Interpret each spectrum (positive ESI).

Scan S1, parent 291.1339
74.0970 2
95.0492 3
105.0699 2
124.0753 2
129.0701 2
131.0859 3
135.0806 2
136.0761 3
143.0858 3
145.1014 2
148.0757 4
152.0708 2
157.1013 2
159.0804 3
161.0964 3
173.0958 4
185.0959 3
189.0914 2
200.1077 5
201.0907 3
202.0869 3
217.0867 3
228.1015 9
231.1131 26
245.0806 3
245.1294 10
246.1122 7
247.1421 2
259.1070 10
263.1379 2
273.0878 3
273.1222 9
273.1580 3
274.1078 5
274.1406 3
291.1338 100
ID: The ion is C15H19N2O4+. It comes off at 2.0 min.
Peak formulas, by exact mass: 74.0970 C4H12N+; 95.0492 C6H7O+; 105.0699 C8H9+; 124.0753 C7H10NO+; 129.0701 C10H9+; 131.0859 C10H11+; 135.0806 C9H11O+; 136.0761 C8H10NO+; 143.0858 C11H11+; 145.1014 C11H13+; 148.0757 C9H10NO+; 152.0708 C8H10NO2+; 157.1013 C12H13+; 159.0804 C11H11O+; 161.0964 C11H13O+; 173.0958 C12H13O+; 185.0959 C13H13O+; 189.0914 C12H13O2+; 200.1077 C13H14NO+ loss of C2H5NO3; 201.0907 C13H13O2+ loss of C2H6N2O2; 202.0869 C12H12NO2+ loss of C3H7NO2; 217.0867 C13H13O3+ loss of C2H6N2O; 228.1015 C14H14NO2+ loss of CH5NO2; 231.1131 C13H15N2O2+ loss of C2H4O2; 245.0806 C14H13O4+ loss of CH6N2; 245.1294 C14H17N2O2+ loss of CH2O2; 246.1122 C14H16NO3+ loss of CH3NO; 274.1078 C15H16NO4+ loss of NH3; 291.1338 C15H19N2O4+ precursor

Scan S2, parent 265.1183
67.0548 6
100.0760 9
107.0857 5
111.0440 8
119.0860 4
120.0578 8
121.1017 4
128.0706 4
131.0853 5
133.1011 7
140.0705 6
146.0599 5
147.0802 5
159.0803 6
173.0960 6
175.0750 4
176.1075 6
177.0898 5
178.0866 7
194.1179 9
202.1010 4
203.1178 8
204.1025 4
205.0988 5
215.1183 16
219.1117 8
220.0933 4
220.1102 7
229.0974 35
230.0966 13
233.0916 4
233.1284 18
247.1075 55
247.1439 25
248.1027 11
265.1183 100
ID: The ion is C13H17N2O4+. It comes off at 2.1 min.
Peak formulas, by exact mass: 67.0548 C5H7+; 100.0760 C5H10NO+; 107.0857 C8H11+; 111.0440 C6H7O2+; 119.0860 C9H11+; 120.0578 C8H8O+•; 121.1017 C9H13+; 128.0706 C6H10NO2+; 131.0853 C10H11+; 133.1011 C10H13+; 140.0705 C7H10NO2+; 146.0599 C9H8NO+; 147.0802 C10H11O+; 159.0803 C11H11O+; 173.0960 C12H13O+ loss of CH4N2O3; 175.0750 C11H11O2+ loss of C2H6N2O2; 176.1075 C11H14NO+ loss of C2H3NO3; 178.0866 C10H12NO2+ loss of C3H5NO2; 194.1179 C11H16NO2+ loss of C2HNO2; 203.1178 C12H15N2O+ loss of CH2O3; 204.1025 C12H14NO2+ loss of CH3NO2; 229.0974 C13H13N2O2+ loss of 2 H2O; 247.1075 C13H15N2O3+ loss of H2O; 265.1183 C13H17N2O4+ precursor

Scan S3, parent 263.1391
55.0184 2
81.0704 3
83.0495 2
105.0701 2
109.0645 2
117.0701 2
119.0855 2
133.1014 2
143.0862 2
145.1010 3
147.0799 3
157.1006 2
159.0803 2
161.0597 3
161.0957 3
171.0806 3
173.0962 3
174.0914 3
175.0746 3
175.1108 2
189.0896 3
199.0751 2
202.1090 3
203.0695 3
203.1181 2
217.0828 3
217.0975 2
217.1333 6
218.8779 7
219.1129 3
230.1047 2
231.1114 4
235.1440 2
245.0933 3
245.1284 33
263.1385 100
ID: The ion is C14H19N2O3+. It comes off at 2.1 min.
Peak formulas, by exact mass: 55.0184 C3H3O+; 81.0704 C6H9+; 83.0495 C5H7O+; 105.0701 C8H9+; 109.0645 C7H9O+; 117.0701 C9H9+; 119.0855 C9H11+; 133.1014 C10H13+; 143.0862 C11H11+; 145.1010 C11H13+; 147.0799 C10H11O+; 157.1006 C12H13+; 159.0803 C11H11O+; 161.0597 C10H9O2+; 161.0957 C11H13O+; 171.0806 C12H11O+ loss of C2H8N2O2; 173.0962 C12H13O+ loss of C2H6N2O2; 174.0914 C11H12NO+ loss of C3H7NO2; 199.0751 C13H11O2+ loss of CH8N2O; 203.1181 C12H15N2O+ loss of C2H4O2; 217.0975 C12H13N2O2+ loss of C2H6O; 217.1333 C13H17N2O+ loss of CH2O2; 219.1129 C12H15N2O2+ loss of C2H4O; 235.1440 C13H19N2O2+ loss of CO; 245.1284 C14H17N2O2+ loss of H2O; 263.1385 C14H19N2O3+ precursor

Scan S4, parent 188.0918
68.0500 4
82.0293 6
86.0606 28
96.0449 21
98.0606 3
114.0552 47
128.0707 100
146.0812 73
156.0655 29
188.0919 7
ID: The ion is C8H14NO4+. It comes off at 2.1 min.
Peak formulas, by exact mass: 68.0500 C4H6N+; 82.0293 C4H4NO+; 86.0606 C4H8NO+; 96.0449 C5H6NO+ loss of C3H8O3; 114.0552 C5H8NO2+ loss of C3H6O2; 128.0707 C6H10NO2+ loss of C2H4O2; 146.0812 C6H12NO3+ loss of C2H2O; 156.0655 C7H10NO3+ loss of CH4O; 188.0919 C8H14NO4+ precursor

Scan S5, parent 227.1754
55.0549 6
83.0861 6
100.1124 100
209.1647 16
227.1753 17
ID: The ion is C12H23N2O2+. It comes off at 2.2 min.
Peak formulas, by exact mass: 55.0549 C4H7+; 83.0861 C6H11+; 100.1124 C6H14N+; 209.1647 C12H21N2O+ loss of H2O; 227.1753 C12H23N2O2+ precursor

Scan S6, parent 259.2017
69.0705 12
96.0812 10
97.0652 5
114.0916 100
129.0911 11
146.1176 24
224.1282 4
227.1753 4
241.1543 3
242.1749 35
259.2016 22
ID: Ion C13H27N2O3+, likely [M+H]+ of C13H26N2O3; structure open. Likely class: Fatty Acyls. It comes off at 2.2 min.
Peak formulas, by exact mass: 69.0705 C5H9+; 96.0812 C6H10N+; 97.0652 C6H9O+; 114.0916 C6H12NO+; 129.0911 C7H13O2+; 146.1176 C7H16NO2+; 242.1749 C13H24NO3+ loss of NH3; 259.2016 C13H27N2O3+ precursor
Structure candidates for C13H26N2O3 [M+H]+, most likely first: methyl 6-(6-aminohexanoylamino)hexanoate, COC(=O)CCCCCNC(=O)CCCCCN (in silico) 0.14; not listed 0.86

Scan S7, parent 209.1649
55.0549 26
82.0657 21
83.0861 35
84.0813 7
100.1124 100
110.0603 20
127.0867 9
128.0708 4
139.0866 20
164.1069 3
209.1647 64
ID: The ion is C12H21N2O+. It comes off at 2.2 min.
Peak formulas, by exact mass: 55.0549 C4H7+; 82.0657 C5H8N+; 83.0861 C6H11+; 84.0813 C5H10N+; 100.1124 C6H14N+; 110.0603 C6H8NO+ loss of C6H13N; 127.0867 C6H11N2O+ loss of C6H10; 139.0866 C7H11N2O+ loss of C5H10; 209.1647 C12H21N2O+ precursor

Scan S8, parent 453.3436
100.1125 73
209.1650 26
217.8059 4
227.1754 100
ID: The ion is C24H45N4O4+. It comes off at 2.2 min.
Peak formulas, by exact mass: 100.1125 C6H14N+; 209.1650 C12H21N2O+; 227.1754 C12H23N2O2+

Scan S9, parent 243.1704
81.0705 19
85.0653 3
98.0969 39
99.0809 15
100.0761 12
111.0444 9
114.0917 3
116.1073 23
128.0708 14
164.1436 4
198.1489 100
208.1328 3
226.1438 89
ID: The ion is C12H23N2O3+. It comes off at 2.3 min.
Peak formulas, by exact mass: 81.0705 C6H9+; 98.0969 C6H12N+; 99.0809 C6H11O+; 100.0761 C5H10NO+; 111.0444 C6H7O2+; 116.1073 C6H14NO+; 128.0708 C6H10NO2+; 164.1436 C11H18N+ loss of CH5NO3; 198.1489 C11H20NO2+ loss of CH3NO; 226.1438 C12H20NO3+ loss of NH3

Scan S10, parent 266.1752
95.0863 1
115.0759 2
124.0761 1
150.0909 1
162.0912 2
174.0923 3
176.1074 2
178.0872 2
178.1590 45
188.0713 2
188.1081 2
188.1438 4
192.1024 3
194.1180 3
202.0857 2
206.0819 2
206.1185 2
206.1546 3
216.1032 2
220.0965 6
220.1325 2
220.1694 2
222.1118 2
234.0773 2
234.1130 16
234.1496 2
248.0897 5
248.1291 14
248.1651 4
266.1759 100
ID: The ion is C15H24NO3+. It comes off at 2.3 min.
Peak formulas, by exact mass: 115.0759 C6H11O2+; 176.1074 C11H14NO+ loss of C4H10O2; 178.0872 C10H12NO2+ loss of C5H12O; 178.1590 C12H20N+ loss of C3H4O3; 188.1438 C13H18N+ loss of C2H6O3; 192.1024 C11H14NO2+ loss of C4H10O; 194.1180 C11H16NO2+ loss of C4H8O; 206.1185 C12H16NO2+ loss of C3H8O; 206.1546 C13H20NO+ loss of C2H4O2; 234.1496 C14H20NO2+ loss of CH4O; 248.1651 C15H22NO2+ loss of H2O; 266.1759 C15H24NO3+ precursor

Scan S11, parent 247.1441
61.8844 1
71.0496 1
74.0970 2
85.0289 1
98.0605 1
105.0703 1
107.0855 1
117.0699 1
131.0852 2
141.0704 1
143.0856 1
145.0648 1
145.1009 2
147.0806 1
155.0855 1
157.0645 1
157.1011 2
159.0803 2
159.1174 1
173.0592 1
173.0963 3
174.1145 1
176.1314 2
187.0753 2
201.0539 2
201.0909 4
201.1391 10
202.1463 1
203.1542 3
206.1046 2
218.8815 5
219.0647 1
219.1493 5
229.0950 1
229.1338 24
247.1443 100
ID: The ion is C14H19N2O2+. It comes off at 2.3 min.
Peak formulas, by exact mass: 74.0970 C4H12N+; 105.0703 C8H9+; 117.0699 C9H9+; 131.0852 C10H11+; 141.0704 C11H9+; 143.0856 C11H11+; 145.0648 C10H9O+; 145.1009 C11H13+; 147.0806 C10H11O+; 155.0855 C12H11+ loss of C2H8N2O2; 157.0645 C11H9O+ loss of C3H10N2O; 157.1011 C12H13+ loss of C2H6N2O2; 159.0803 C11H11O+ loss of C3H8N2O; 159.1174 C12H15+ loss of C2H4N2O2; 173.0592 C11H9O2+ loss of C3H10N2; 173.0963 C12H13O+ loss of C2H6N2O; 187.0753 C12H11O2+ loss of C2H8N2; 201.0909 C13H13O2+ loss of CH6N2; 201.1391 C13H17N2+ loss of CH2O2; 203.1542 C13H19N2+ loss of CO2; 219.1493 C13H19N2O+ loss of CO; 229.1338 C14H17N2O+ loss of H2O; 247.1443 C14H19N2O2+ precursor

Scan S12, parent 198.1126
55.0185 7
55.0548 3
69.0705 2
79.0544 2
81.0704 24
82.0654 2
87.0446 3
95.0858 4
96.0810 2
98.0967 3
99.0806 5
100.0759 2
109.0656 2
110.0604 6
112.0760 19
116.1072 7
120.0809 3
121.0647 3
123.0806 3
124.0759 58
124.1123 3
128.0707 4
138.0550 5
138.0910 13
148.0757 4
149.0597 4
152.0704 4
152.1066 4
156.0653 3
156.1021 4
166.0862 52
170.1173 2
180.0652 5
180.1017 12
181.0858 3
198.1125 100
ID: The ion is C10H16NO3+. It comes off at 2.3 min.
Peak formulas, by exact mass: 55.0185 C3H3O+; 55.0548 C4H7+; 79.0544 C6H7+; 81.0704 C6H9+; 87.0446 C4H7O2+; 95.0858 C7H11+; 98.0967 C6H12N+; 99.0806 C6H11O+ loss of C4H5NO2; 110.0604 C6H8NO+ loss of C4H8O2; 112.0760 C6H10NO+ loss of C4H6O2; 116.1072 C6H14NO+ loss of C4H2O2; 120.0809 C8H10N+ loss of C2H6O3; 121.0647 C8H9O+ loss of C2H7NO2; 123.0806 C8H11O+ loss of C2H5NO2; 124.0759 C7H10NO+ loss of C3H6O2; 124.1123 C8H14N+ loss of C2H2O3; 128.0707 C6H10NO2+ loss of C4H6O; 138.0550 C7H8NO2+ loss of C3H8O; 138.0910 C8H12NO+ loss of C2H4O2; 148.0757 C9H10NO+ loss of CH6O2; 149.0597 C9H9O2+ loss of CH7NO; 152.0704 C8H10NO2+ loss of C2H6O; 152.1066 C9H14NO+ loss of CH2O2; 156.0653 C7H10NO3+ loss of C3H6; 156.1021 C8H14NO2+ loss of C2H2O; 166.0862 C9H12NO2+ loss of CH4O; 170.1173 C9H16NO2+ loss of CO; 180.1017 C10H14NO2+ loss of H2O; 181.0858 C10H13O3+ loss of NH3; 198.1125 C10H16NO3+ precursor

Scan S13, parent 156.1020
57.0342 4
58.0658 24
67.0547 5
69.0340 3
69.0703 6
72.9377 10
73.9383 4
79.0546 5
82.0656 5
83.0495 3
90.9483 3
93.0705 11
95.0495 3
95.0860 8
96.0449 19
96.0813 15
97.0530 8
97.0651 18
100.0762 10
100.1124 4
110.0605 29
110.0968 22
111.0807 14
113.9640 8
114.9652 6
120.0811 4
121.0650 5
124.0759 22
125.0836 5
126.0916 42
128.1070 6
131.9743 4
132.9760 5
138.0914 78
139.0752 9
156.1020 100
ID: The ion is C8H14NO2+. It comes off at 2.3 min.
Peak formulas, by exact mass: 57.0342 C3H5O+ loss of C5H9NO; 58.0658 C3H8N+ loss of C5H6O2; 67.0547 C5H7+ loss of C3H7NO2; 69.0340 C4H5O+ loss of C4H9NO; 69.0703 C5H9+ loss of C3H5NO2; 79.0546 C6H7+ loss of C2H7NO2; 82.0656 C5H8N+ loss of C3H6O2; 93.0705 C7H9+ loss of CH5NO2; 95.0495 C6H7O+ loss of C2H7NO; 95.0860 C7H11+ loss of CH3NO2; 96.0449 C5H6NO+ loss of C3H8O; 96.0813 C6H10N+ loss of C2H4O2; 97.0651 C6H9O+ loss of C2H5NO; 100.0762 C5H10NO+ loss of C3H4O; 100.1124 C6H14N+ loss of C2O2; 110.0605 C6H8NO+ loss of C2H6O; 110.0968 C7H12N+ loss of CH2O2; 111.0807 C7H11O+ loss of CH3NO; 120.0811 C8H10N+ loss of 2 H2O; 121.0650 C8H9O+ loss of H2O + NH3; 124.0759 C7H10NO+ loss of CH4O; 126.0916 C7H12NO+ loss of CH2O; 128.1070 C7H14NO+ loss of CO; 138.0914 C8H12NO+ loss of H2O; 139.0752 C8H11O2+ loss of NH3; 156.1020 C8H14NO2+ precursor

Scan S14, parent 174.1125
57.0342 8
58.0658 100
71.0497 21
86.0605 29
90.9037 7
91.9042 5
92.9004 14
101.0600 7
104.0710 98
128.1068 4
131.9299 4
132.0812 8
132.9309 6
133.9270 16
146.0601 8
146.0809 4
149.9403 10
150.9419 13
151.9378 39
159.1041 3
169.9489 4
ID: Ion C8H16NO3+, likely [M+H]+ of C8H15NO3; structure open. It comes off at 2.3 min.
Peak formulas, by exact mass: 57.0342 C3H5O+; 58.0658 C3H8N+; 71.0497 C4H7O+; 86.0605 C4H8NO+ loss of C4H8O2; 101.0600 C5H9O2+ loss of C3H7NO; 104.0710 C4H10NO2+ loss of C4H6O; 128.1068 C7H14NO+ loss of CH2O2

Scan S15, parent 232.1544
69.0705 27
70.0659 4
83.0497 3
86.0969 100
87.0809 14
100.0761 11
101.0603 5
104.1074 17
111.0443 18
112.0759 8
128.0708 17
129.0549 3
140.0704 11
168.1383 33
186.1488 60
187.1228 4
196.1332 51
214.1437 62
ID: The ion is C11H22NO4+. It comes off at 2.4 min.
Peak formulas, by exact mass: 69.0705 C5H9+; 86.0969 C5H12N+; 87.0809 C5H11O+; 100.0761 C5H10NO+; 101.0603 C5H9O2+; 104.1074 C5H14NO+; 111.0443 C6H7O2+; 112.0759 C6H10NO+; 128.0708 C6H10NO2+; 168.1383 C10H18NO+ loss of CH2O2 + H2O; 186.1488 C10H20NO2+ loss of CH2O2; 196.1332 C11H18NO2+ loss of 2 H2O; 214.1437 C11H20NO3+ loss of H2O

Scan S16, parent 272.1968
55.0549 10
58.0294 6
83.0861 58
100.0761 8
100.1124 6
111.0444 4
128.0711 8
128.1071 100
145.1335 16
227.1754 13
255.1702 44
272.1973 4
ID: The ion is C13H26N3O3+. Likely class: Carboxylic acids and derivatives. It comes off at 2.4 min.
Peak formulas, by exact mass: 55.0549 C4H7+; 58.0294 C2H4NO+; 83.0861 C6H11+; 100.0761 C5H10NO+; 100.1124 C6H14N+; 111.0444 C6H7O2+; 128.0711 C6H10NO2+; 128.1071 C7H14NO+; 145.1335 C7H17N2O+; 227.1754 C12H23N2O2+ loss of CH3NO; 255.1702 C13H23N2O3+ loss of NH3; 272.1973 C13H26N3O3+ precursor

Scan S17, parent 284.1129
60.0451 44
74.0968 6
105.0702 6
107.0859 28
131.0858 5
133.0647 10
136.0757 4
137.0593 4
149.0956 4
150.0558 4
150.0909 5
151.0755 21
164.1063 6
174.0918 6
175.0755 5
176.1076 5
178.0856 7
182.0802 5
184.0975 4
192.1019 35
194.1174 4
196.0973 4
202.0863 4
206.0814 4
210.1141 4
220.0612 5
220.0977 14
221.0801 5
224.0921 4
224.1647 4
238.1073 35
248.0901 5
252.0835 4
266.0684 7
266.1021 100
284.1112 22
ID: Ion C13H18NO6+, likely [M+H]+ of C13H17NO6; structure open. It comes off at 2.5 min.
Peak formulas, by exact mass: 60.0451 C2H6NO+; 74.0968 C4H12N+; 105.0702 C8H9+; 107.0859 C8H11+; 131.0858 C10H11+; 133.0647 C9H9O+; 136.0757 C8H10NO+; 150.0909 C9H12NO+; 151.0755 C9H11O2+; 174.0918 C11H12NO+; 175.0755 C11H11O2+; 176.1076 C11H14NO+; 184.0975 C9H14NO3+; 192.1019 C11H14NO2+ loss of C2H4O4; 202.0863 C12H12NO2+ loss of CH6O4; 206.0814 C11H12NO3+ loss of C2H6O3; 220.0612 C11H10NO4+ loss of C2H8O2; 220.0977 C12H14NO3+ loss of CH2O2 + H2O; 224.0921 C11H14NO4+ loss of C2H4O2; 238.1073 C12H16NO4+ loss of CH2O2; 266.1021 C13H16NO5+ loss of H2O; 284.1112 C13H18NO6+ precursor

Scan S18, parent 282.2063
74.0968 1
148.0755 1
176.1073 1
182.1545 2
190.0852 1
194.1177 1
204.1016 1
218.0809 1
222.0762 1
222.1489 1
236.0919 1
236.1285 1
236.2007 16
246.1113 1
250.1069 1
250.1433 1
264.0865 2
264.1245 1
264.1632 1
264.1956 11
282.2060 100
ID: The ion is C16H28NO3+. It comes off at 2.6 min.
Peak formulas, by exact mass: 182.1545 C11H20NO+; 194.1177 C11H16NO2+ loss of C5H12O; 222.1489 C13H20NO2+ loss of C3H8O; 236.2007 C15H26NO+ loss of CH2O2; 264.1956 C16H26NO2+ loss of H2O; 282.2060 C16H28NO3+ precursor

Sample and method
Source given for the study: environmental samples
Instrument: Q Exactive
Material: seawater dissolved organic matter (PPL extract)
Setting: shipboard incubation experiment
Method: LC-MS/MS positive mode, Q Exactive
Study: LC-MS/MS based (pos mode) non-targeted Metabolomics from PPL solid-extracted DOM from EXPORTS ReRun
